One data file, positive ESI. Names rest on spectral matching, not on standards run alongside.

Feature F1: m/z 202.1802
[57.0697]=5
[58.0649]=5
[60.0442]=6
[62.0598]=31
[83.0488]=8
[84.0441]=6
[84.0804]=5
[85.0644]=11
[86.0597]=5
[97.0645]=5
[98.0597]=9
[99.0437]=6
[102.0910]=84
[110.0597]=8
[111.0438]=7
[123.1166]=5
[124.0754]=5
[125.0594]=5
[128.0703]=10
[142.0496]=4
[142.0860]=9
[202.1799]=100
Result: C11H23NO2, [M+H]+: 4-Hydroxy-1-(2-hydroxyethyl)-2,2,6,6-tetramethylpiperidine or an isomer (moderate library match). CC1(C)CC(O)CC(C)(C)N1CCO. Eluted at 44 s.
Annotated peaks: 57.0697 C4H9+ | 58.0649 C3H8N+ | 60.0442 C2H6NO+ | 62.0598 C2H8NO+ | 84.0804 C5H10N+ | 85.0644 C5H9O+ | 102.0910 C5H12NO+ | 123.1166 C9H15+ (loss of C2H9NO2) | 202.1799 C11H24NO2+ (precursor)

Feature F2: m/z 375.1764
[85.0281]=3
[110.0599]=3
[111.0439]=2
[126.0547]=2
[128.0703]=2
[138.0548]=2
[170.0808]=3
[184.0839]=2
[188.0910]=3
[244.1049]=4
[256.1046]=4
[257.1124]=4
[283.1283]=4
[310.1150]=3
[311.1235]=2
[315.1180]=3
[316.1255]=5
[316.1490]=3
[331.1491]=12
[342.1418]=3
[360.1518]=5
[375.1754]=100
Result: C16H27N2O8+; most likely C16H26N2O8 as [M+H]+. No structure assigned. Eluted at 44 s.
Annotated peaks: 85.0281 C4H5O2+ | 110.0599 C6H8NO+ | 111.0439 C6H7O2+ | 126.0547 C6H8NO2+ | 128.0703 C6H10NO2+ | 138.0548 C7H8NO2+ | 170.0808 C8H12NO3+ | 184.0839 C8H12N2O3+• | 188.0910 C8H14NO4+ | 244.1049 C10H16N2O5+• | 256.1046 C11H16N2O5+• | 257.1124 C11H17N2O5+ | 283.1283 C13H19N2O5+ (loss of C3H8O3) | 310.1150 C14H18N2O6+• | 311.1235 C14H19N2O6+ (loss of C2H8O2) | 315.1180 C13H19N2O7+ (loss of C3H8O) | 316.1255 C13H20N2O7+• | 331.1491 C14H23N2O7+ (loss of C2H4O) | 342.1418 C15H22N2O7+• | 360.1518 C15H24N2O8+• | 375.1754 C16H27N2O8+ (precursor)

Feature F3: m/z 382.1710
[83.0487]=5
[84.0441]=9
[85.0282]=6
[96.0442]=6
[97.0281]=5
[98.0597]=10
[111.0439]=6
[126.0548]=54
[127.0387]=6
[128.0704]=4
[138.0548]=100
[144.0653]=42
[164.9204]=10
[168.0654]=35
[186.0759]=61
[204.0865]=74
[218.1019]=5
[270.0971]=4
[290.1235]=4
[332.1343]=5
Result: C15H28NO10+; most likely C15H27NO10 as [M+H]+. No structure assigned. Likely class: Organooxygen compounds. Eluted at 45 s.
Annotated peaks: 83.0487 C5H7O+ | 84.0441 C4H6NO+ | 85.0282 C4H5O2+ | 96.0442 C5H6NO+ | 97.0281 C5H5O2+ | 98.0597 C5H8NO+ | 111.0439 C6H7O2+ | 126.0548 C6H8NO2+ | 127.0387 C6H7O3+ | 128.0704 C6H10NO2+ | 138.0548 C7H8NO2+ | 144.0653 C6H10NO3+ | 168.0654 C8H10NO3+ | 186.0759 C8H12NO4+ | 204.0865 C8H14NO5+ | 218.1019 C9H16NO5+ | 270.0971 C12H16NO6+ | 290.1235 C12H20NO7+ (loss of C3H8O3) | 332.1343 C14H22NO8+ (loss of CH6O2)

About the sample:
Acquired on: Orbitrap Fusion Lumos
Method: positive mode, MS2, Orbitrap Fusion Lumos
Material: marine dissolved organic matter
Project: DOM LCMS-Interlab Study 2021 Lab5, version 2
